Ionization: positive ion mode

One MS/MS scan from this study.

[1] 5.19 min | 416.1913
109.065 20 C7H9O+
271.132 31 C17H19O3+
275.127 21 C16H19O4+
289.142 37 C17H21O4+
299.126 25 C18H19O4+
307.153 20 C17H23O5+
317.137 68 C18H21O5+
317.174 25
321.133 28 C17H21O6+
335.148 69 C18H23O6+
345.132 47 C19H21O6+
345.169 30
353.159 38 C18H25O7+
363.143 92 C19H23O7+
363.181 40
381.153 100 C19H25O8+
381.192 23
399.164 27 C19H27O9+

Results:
1 (416.1913): Ion C19H30NO9+, likely [M+NH4]+ of C19H26O9; structure open.
